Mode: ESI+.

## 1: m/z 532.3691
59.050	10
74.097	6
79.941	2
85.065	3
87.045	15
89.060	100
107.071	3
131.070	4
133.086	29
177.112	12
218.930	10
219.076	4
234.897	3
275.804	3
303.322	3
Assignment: Ion C24H54NO11+, likely [M+NH4]+ of C24H50O11; structure open. Likely class: Organooxygen compounds. Observed at 5.1 min.
Assigned peaks: 177.112: C8H17O4+; 133.086: C6H13O3+; 131.070: C6H11O3+; 89.060: C4H9O2+; 87.045: C4H7O2+; 59.050: C3H7O+
Structure candidates for C24H50O11 [M+NH4]+, most likely first: CC(CO)OCC(C)OCC(C)OCC(C)OCCOCCOCCOCCOCCOCCO (in silico), p=0.08; CCCCOCCOCCOCCOCCOCCOCCOCCOCCOCCOCCO, p=0.08; CCC(C)OCCOCCOCCOCCOCCOCCOCCOCCOCCOCCO, p=0.04; something else, p=0.80

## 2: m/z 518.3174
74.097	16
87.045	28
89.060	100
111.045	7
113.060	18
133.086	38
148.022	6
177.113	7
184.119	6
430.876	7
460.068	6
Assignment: Ion C22H48NO12+, likely [M+NH4]+ of C22H44O12; structure open. Observed at 4.4 min.
Assigned peaks: 177.113: C8H17O4+; 133.086: C6H13O3+; 113.060: C6H9O2+; 111.045: C6H7O2+; 89.060: C4H9O2+; 87.045: C4H7O2+
Structure candidates, most likely first: COC(=O)CCOCCOCCOCCOCCOCCOCCOCCOCCOCCO as [M+NH4]+, p=0.10; OCCOCCOCCOCCOCCOC=COCCOCCOCCOCCOCCO as [M+NH4]+ (in silico), p=0.07; NOCCOCCOCCOCCOCCOCCOCCOCCOCCOCCOCCO as [M+H]+, p=0.03; something else, p=0.80

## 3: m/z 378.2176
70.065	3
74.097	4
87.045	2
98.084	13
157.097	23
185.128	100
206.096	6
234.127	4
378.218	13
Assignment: Ion C23H28N3O2+, likely [M+H]+ of C23H27N3O2; structure open. Observed at 4.9 min.
Assigned peaks: 378.218: C23H28N3O2+ precursor; 206.096: C15H12N+; 185.128: C9H17N2O2+; 157.097: C7H13N2O2+; 74.097: C4H12N+
Structure candidates for C23H27N3O2 [M+H]+, most likely first: O=C(O)CN1CCN(CCCN2c3ccccc3C=Cc3ccccc32)CC1 (in silico), p=0.22; something else, p=0.78

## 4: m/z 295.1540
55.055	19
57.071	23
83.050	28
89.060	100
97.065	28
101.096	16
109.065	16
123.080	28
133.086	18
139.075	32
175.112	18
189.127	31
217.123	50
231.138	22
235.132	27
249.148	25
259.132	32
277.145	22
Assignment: Ion C16H23O5+, likely [M+H]+ of C16H22O5; structure open. Observed at 5.0 min.
Assigned peaks: 249.148: C15H21O3+ (loss of CH2O2); 231.138: C15H19O2+ (loss of CH2O2 + H2O); 217.123: C14H17O2+ (loss of C2H6O3); 189.127: C13H17O+; 175.112: C12H15O+; 139.075: C8H11O2+; 133.086: C6H13O3+; 123.080: C8H11O+; 109.065: C7H9O+; 101.096: C6H13O+; 97.065: C6H9O+; 89.060: C4H9O2+; 83.050: C5H7O+; 57.071: C4H9+; 55.055: C4H7+

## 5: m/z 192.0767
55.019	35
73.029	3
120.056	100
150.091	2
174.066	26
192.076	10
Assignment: Ion C9H10N3O2+, likely [M+H]+ of C9H9N3O2; structure open. Observed at 4.5 min.
Assigned peaks: 192.076: C9H10N3O2+ precursor; 174.066: C9H8N3O+ (loss of H2O); 120.056: C6H6N3+ (loss of C3H4O2); 55.019: C3H3O+
Structure candidates for C9H9N3O2 [M+H]+, most likely first: 3-(benzotriazol-2-yl)propanoic acid, O=C(O)CCn1nc2ccccc2n1, p=0.18; something else, p=0.82

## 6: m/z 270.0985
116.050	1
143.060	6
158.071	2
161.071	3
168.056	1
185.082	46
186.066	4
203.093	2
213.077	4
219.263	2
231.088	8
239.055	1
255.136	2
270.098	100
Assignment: Ion C13H12N5O2+, likely [M+H]+ of C13H11N5O2; structure open. Likely class: Pteridines and derivatives. Observed at 4.7 min.
Assigned peaks: 270.098: C13H12N5O2+ precursor; 231.088: C11H11N4O2+ (loss of C2HN); 213.077: C11H9N4O+ (loss of C2H3NO); 203.093: C10H11N4O+ (loss of C3HNO); 186.066: C10H8N3O+ (loss of C3H4N2O); 185.082: C10H9N4+ (loss of C3H3NO2); 161.071: C9H9N2O+; 158.071: C9H8N3+; 143.060: C9H7N2+
Structure candidates for C13H11N5O2 [M+H]+, most likely first: Cn1c(=O)[nH]c2nc(N)c(-c3ccccc3)nc2c1=O (in silico), p=0.15; Cn1nc(-c2ccccc2)nc2c(=O)n(C)c(=O)nc1-2, p=0.06; something else, p=0.79

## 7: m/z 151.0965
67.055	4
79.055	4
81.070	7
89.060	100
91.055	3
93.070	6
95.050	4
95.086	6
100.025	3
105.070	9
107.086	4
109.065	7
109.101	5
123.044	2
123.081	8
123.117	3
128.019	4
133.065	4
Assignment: Ion formula C6H15O4+; adduct and structure open. Likely class: Organooxygen compounds. Possibly formed in the source. Observed at 4.4 min.
Assigned peaks: 89.060: C4H9O2+ (loss of C2H6O2); 79.055: C6H7+ (loss of H8O4); 67.055: C5H7+ (loss of CH8O4)

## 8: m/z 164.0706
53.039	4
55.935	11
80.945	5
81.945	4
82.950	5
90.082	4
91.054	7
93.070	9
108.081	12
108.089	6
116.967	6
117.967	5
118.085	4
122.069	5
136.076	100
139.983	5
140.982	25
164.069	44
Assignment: Ion formula C9H10NO2+; adduct and structure open. Observed at 4.9 min.
Assigned peaks: 164.069: C9H10NO2+ precursor; 136.076: C8H10NO+ (loss of CO); 108.081: C7H10N+ (loss of C2O2); 93.070: C7H9+ (loss of C2HNO2); 91.054: C7H7+ (loss of C2H3NO2)

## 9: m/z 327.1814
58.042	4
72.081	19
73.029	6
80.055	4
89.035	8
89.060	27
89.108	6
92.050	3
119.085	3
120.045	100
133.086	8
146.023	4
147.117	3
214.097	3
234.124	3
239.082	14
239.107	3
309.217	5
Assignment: Ion C18H23N4O2+, likely [M+H]+ of C18H22N4O2; structure open. Observed at 4.4 min.
Assigned peaks: 239.082: C14H11N2O2+ (loss of C4H12N2); 120.045: C7H6NO+; 89.108: C4H13N2+; 89.035: C2H5N2O2+; 73.029: C3H5O2+; 72.081: C4H10N+

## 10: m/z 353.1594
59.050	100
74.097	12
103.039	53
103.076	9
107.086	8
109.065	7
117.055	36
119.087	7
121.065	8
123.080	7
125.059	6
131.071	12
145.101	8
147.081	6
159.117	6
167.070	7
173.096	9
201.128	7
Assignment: Ion C18H25O7+, likely [M+H]+ of C18H24O7; structure open. Observed at 4.4 min.
Assigned peaks: 201.128: C14H17O+; 173.096: C12H13O+; 167.070: C9H11O3+; 159.117: C12H15+; 147.081: C10H11O+; 145.101: C11H13+; 131.071: C6H11O3+; 125.059: C7H9O2+; 123.080: C8H11O+; 121.065: C8H9O+; 119.087: C9H11+; 117.055: C5H9O3+; 109.065: C7H9O+; 107.086: C8H11+; 103.076: C5H11O2+; 103.039: C4H7O3+; 59.050: C3H7O+

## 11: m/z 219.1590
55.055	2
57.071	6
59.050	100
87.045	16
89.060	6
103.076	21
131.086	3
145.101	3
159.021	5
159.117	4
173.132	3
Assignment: Ion formula C11H23O4+; adduct and structure open. Observed at 5.1 min.
Assigned peaks: 103.076: C5H11O2+; 89.060: C4H9O2+; 87.045: C4H7O2+; 59.050: C3H7O+; 57.071: C4H9+

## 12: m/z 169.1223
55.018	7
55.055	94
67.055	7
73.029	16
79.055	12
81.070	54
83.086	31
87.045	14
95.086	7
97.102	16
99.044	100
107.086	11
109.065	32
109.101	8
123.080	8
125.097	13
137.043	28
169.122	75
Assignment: Ion formula C10H17O2+; adduct and structure open. Possibly formed in the source. Observed at 5.1 min.
Assigned peaks: 169.122: C10H17O2+ precursor; 125.097: C8H13O+ (loss of C2H4O); 123.080: C8H11O+ (loss of C2H6O); 109.101: C8H13+ (loss of C2H4O2); 109.065: C7H9O+ (loss of C3H8O); 107.086: C8H11+ (loss of C2H6O2); 99.044: C5H7O2+ (loss of C5H10); 97.102: C7H13+ (loss of C3H4O2); 95.086: C7H11+ (loss of C3H6O2); 87.045: C4H7O2+ (loss of C6H10); 83.086: C6H11+ (loss of C4H6O2); 81.070: C6H9+ (loss of C4H8O2); 79.055: C6H7+ (loss of C4H10O2); 73.029: C3H5O2+ (loss of C7H12); 67.055: C5H7+; 55.055: C4H7+; 55.018: C3H3O+

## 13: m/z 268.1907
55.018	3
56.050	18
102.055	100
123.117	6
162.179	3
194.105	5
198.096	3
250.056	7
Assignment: Ion formula C15H26NO3+; adduct and structure open. Likely class: Carboxylic acids and derivatives. Observed at 5.0 min.
Assigned peaks: 123.117: C9H15+; 102.055: C4H8NO2+; 56.050: C3H6N+

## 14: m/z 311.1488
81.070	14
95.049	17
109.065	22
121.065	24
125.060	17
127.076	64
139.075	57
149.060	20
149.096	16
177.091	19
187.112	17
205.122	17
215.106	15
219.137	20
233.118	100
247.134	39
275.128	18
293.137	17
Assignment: Ion C16H23O6+, likely [M+H]+ of C16H22O6; structure open. Observed at 4.4 min.
Assigned peaks: 275.128: C16H19O4+ (loss of 2 H2O); 247.134: C15H19O3+ (loss of CH2O2 + H2O); 233.118: C14H17O3+ (loss of C2H6O3); 219.137: C14H19O2+ (loss of C2H4O4); 215.106: C14H15O2+ (loss of C2H8O4); 205.122: C13H17O2+; 187.112: C13H15O+; 177.091: C11H13O2+; 149.096: C10H13O+; 149.060: C9H9O2+; 139.075: C8H11O2+; 127.076: C7H11O2+; 125.060: C7H9O2+; 121.065: C8H9O+; 109.065: C7H9O+; 95.049: C6H7O+; 81.070: C6H9+

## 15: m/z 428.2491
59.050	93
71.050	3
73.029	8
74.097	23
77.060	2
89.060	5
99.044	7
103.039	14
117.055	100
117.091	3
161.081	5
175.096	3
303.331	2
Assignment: Ion formula C18H38NO10+; adduct and structure open. Observed at 5.0 min.
Assigned peaks: 161.081: C7H13O4+; 117.055: C5H9O3+; 103.039: C4H7O3+; 99.044: C5H7O2+; 89.060: C4H9O2+; 73.029: C3H5O2+; 59.050: C3H7O+

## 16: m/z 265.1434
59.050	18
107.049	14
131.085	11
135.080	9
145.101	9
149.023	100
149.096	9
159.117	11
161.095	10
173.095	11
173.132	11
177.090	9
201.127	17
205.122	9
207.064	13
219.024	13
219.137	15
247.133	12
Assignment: Ion C15H21O4+, likely [M+H]+ of C15H20O4; structure open. Observed at 4.5 min.
Assigned peaks: 247.133: C15H19O3+ (loss of H2O); 219.137: C14H19O2+ (loss of CH2O2); 205.122: C13H17O2+ (loss of C2H4O2); 201.127: C14H17O+ (loss of CH2O2 + H2O); 177.090: C11H13O2+ (loss of C4H8O2); 173.132: C13H17+ (loss of C2H4O4); 173.095: C12H13O+ (loss of C3H8O3); 161.095: C11H13O+; 159.117: C12H15+; 149.096: C10H13O+; 149.023: C8H5O3+; 145.101: C11H13+; 135.080: C9H11O+; 131.085: C10H11+; 107.049: C7H7O+; 59.050: C3H7O+
Structure candidates for C15H20O4 [M+H]+, most likely first: CC(C(=O)O)=C1CCC2(C)CCC(=O)C(C)C2C1=O, p=0.22; something else, p=0.78

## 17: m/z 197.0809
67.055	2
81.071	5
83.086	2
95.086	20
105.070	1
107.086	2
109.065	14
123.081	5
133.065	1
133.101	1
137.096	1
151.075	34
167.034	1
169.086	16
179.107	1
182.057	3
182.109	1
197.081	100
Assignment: Level 3: C10H12O4 | [M+H]+ | Cantharidin or isomer | CC12C(=O)OC(=O)C1(C)C1CCC2O1. Observed at 4.8 min.
Assigned peaks: 197.081: C10H13O4+ precursor; 169.086: C9H13O3+ (loss of CO); 151.075: C9H11O2+ (loss of CH2O2); 133.065: C9H9O+ (loss of CH2O2 + H2O); 123.081: C8H11O+ (loss of C2H2O3); 109.065: C7H9O+ (loss of C3H4O3); 107.086: C8H11+ (loss of C2H2O4); 105.070: C8H9+ (loss of C2H4O4); 95.086: C7H11+; 81.071: C6H9+; 67.055: C5H7+

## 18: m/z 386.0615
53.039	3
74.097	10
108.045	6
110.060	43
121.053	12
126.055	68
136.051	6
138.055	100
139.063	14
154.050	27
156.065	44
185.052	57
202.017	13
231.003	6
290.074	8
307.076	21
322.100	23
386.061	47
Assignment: Ion C15H14F2N3O5S+, likely [M+H]+ of C15H13F2N3O5S; structure open. Observed at 4.5 min.
Assigned peaks: 386.061: C15H14F2N3O5S+ precursor; 322.100: C15H14F2N3O3+ (loss of O2S); 290.074: C14H10F2N3O2+ (loss of CH4O3S); 202.017: C7H8NO4S+; 139.063: C7H9NO2+•; 138.055: C7H8NO2+; 136.051: C6H6N3O+; 126.055: C6H8NO2+; 121.053: C7H7NO+•; 110.060: C6H8NO+
Structure candidates for C15H13F2N3O5S [M+H]+, most likely first: COc1c(CS(=O)(=O)c2nc3ccc(OC(F)F)cc3[nH]2)[nH]ccc1=O (in silico), p=0.18; something else, p=0.82

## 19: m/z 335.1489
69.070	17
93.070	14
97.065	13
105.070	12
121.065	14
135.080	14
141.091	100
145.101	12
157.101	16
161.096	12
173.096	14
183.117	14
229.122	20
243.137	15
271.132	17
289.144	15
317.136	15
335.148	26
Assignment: Ion formula C18H23O6+; adduct and structure open. Observed at 4.7 min.
Assigned peaks: 335.148: C18H23O6+ precursor; 289.144: C17H21O4+ (loss of CH2O2); 183.117: C14H15+; 173.096: C12H13O+; 161.096: C11H13O+; 157.101: C12H13+; 145.101: C11H13+; 141.091: C8H13O2+; 135.080: C9H11O+; 121.065: C8H9O+; 105.070: C8H9+; 97.065: C6H9O+; 93.070: C7H9+; 69.070: C5H9+

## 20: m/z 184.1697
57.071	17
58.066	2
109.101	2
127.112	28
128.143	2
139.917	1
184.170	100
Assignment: Ion formula C11H22NO+; adduct and structure open. Observed at 4.6 min.
Assigned peaks: 184.170: C11H22NO+ precursor; 128.143: C8H18N+ (loss of C3H4O); 127.112: C8H15O+ (loss of C3H7N); 109.101: C8H13+ (loss of C3H9NO); 58.066: C3H8N+; 57.071: C4H9+

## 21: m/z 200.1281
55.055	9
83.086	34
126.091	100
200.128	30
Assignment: Ion C10H18NO3+, likely [M+H]+ of C10H17NO3; structure open. Observed at 4.6 min.
Assigned peaks: 200.128: C10H18NO3+ precursor; 126.091: C7H12NO+ (loss of C3H6O2); 83.086: C6H11+; 55.055: C4H7+

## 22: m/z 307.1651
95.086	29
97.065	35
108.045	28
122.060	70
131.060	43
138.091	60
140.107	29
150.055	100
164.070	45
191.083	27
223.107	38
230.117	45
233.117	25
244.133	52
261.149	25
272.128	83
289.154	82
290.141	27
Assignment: Ion formula C16H23N2O4+; adduct and structure open. Observed at 5.0 min.
Assigned peaks: 272.128: C16H18NO3+ (loss of H2O + NH3); 244.133: C15H18NO2+ (loss of CH5NO2); 233.117: C14H17O3+ (loss of C2H6N2O); 230.117: C14H16NO2+ (loss of C2H7NO2); 164.070: C9H10NO2+; 150.055: C8H8NO2+; 140.107: C8H14NO+; 138.091: C8H12NO+; 131.060: C8H7N2+; 122.060: C7H8NO+; 108.045: C6H6NO+; 97.065: C6H9O+; 95.086: C7H11+

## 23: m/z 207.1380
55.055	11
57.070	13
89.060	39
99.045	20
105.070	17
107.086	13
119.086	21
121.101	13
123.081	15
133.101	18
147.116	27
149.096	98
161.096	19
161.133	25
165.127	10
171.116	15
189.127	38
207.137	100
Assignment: Ion formula C13H19O2+; adduct and structure open. Observed at 5.0 min.
Assigned peaks: 207.137: C13H19O2+ precursor; 189.127: C13H17O+ (loss of H2O); 171.116: C13H15+ (loss of 2 H2O); 165.127: C11H17O+ (loss of C2H2O); 161.133: C12H17+ (loss of CH2O2); 161.096: C11H13O+ (loss of C2H6O); 149.096: C10H13O+ (loss of C3H6O); 147.116: C11H15+ (loss of C2H4O2); 133.101: C10H13+ (loss of C3H6O2); 123.081: C8H11O+ (loss of C5H8O); 121.101: C9H13+ (loss of C4H6O2); 119.086: C9H11+ (loss of C4H8O2); 107.086: C8H11+; 105.070: C8H9+; 99.045: C5H7O2+; 57.070: C4H9+; 55.055: C4H7+
Structure candidates for C13H18O2 [M+H]+, most likely first: 3,5,5-trimethyl-4-[(E)-3-oxobut-1-enyl]cyclohex-3-en-1-one, CC(=O)C=CC1=C(C)CC(=O)CC1(C)C, p=0.06; 4-Oxo-b-ionone, CC(=O)C=CC1=C(C)C(=O)CCC1(C)C, p=0.04; something else, p=0.90

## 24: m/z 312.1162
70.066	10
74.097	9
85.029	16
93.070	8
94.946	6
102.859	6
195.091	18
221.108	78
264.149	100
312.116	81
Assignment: Ion C17H18N3OS+, likely [M+H]+ of C17H17N3OS; structure open. Observed at 4.7 min.
Assigned peaks: 312.116: C17H18N3OS+ precursor; 264.149: C17H18N3+ (loss of OS); 221.108: C15H13N2+ (loss of C2H5NOS); 195.091: C13H11N2+; 93.070: C7H9+; 70.066: C4H8N+
Structure candidates for C17H17N3OS [M+H]+, most likely first: 6-piperazin-1-ylbenzo[b][1,4]benzothiazepine 11-oxide, O=S1c2ccccc2N=C(N2CCNCC2)c2ccccc21, p=0.59; something else, p=0.41

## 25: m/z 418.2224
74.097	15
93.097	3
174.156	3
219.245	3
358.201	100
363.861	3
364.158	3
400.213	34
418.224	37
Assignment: Ion formula C23H32NO6+; adduct and structure open. Observed at 5.0 min.
Assigned peaks: 418.224: C23H32NO6+ precursor; 400.213: C23H30NO5+ (loss of H2O); 358.201: C21H28NO4+ (loss of C2H4O2); 74.097: C4H12N+

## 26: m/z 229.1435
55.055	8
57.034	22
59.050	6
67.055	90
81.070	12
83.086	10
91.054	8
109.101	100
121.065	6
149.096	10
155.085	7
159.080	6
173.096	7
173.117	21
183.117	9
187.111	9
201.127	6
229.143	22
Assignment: Ion C12H21O4+, likely [M+H]+ of C12H20O4; structure open. Observed at 4.5 min.
Assigned peaks: 229.143: C12H21O4+ precursor; 173.117: C9H17O3+ (loss of C3H4O); 159.080: C11H11O+ (loss of CH10O3); 149.096: C10H13O+ (loss of C2H8O3); 121.065: C8H9O+; 109.101: C8H13+; 91.054: C7H7+; 83.086: C6H11+; 81.070: C6H9+; 67.055: C5H7+; 59.050: C3H7O+; 57.034: C3H5O+; 55.055: C4H7+

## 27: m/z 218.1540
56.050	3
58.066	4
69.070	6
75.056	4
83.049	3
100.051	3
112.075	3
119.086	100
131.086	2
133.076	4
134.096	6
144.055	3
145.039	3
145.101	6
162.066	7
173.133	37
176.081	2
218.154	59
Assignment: Ion formula C14H20NO+; adduct and structure open. Observed at 4.4 min.
Assigned peaks: 218.154: C14H20NO+ precursor; 173.133: C13H17+ (loss of CH3NO); 145.101: C11H13+ (loss of C3H7NO); 134.096: C9H12N+ (loss of C5H8O); 119.086: C9H11+ (loss of C5H9NO); 69.070: C5H9+

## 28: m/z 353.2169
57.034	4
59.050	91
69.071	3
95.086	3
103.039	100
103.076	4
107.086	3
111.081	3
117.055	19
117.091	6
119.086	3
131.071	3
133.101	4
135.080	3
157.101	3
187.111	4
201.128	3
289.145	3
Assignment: Ion formula C16H33O8+; adduct and structure open. Observed at 4.5 min.
Assigned peaks: 117.091: C6H13O2+; 117.055: C5H9O3+; 103.039: C4H7O3+; 59.050: C3H7O+; 57.034: C3H5O+

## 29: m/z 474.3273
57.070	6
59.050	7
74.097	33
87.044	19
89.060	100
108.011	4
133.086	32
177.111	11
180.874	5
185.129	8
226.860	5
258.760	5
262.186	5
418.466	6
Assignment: Ion formula C21H48NO10+; adduct and structure open. Observed at 4.4 min.
Assigned peaks: 133.086: C6H13O3+; 89.060: C4H9O2+; 87.044: C4H7O2+; 59.050: C3H7O+; 57.070: C4H9+

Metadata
Source given for the study: environmental samples
Mass spectrometer: Q Exactive HF
Preparation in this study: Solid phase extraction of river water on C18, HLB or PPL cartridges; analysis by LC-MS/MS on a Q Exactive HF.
Run details: material: river water dissolved organic matter; extract: HLB solid phase extraction
Dataset: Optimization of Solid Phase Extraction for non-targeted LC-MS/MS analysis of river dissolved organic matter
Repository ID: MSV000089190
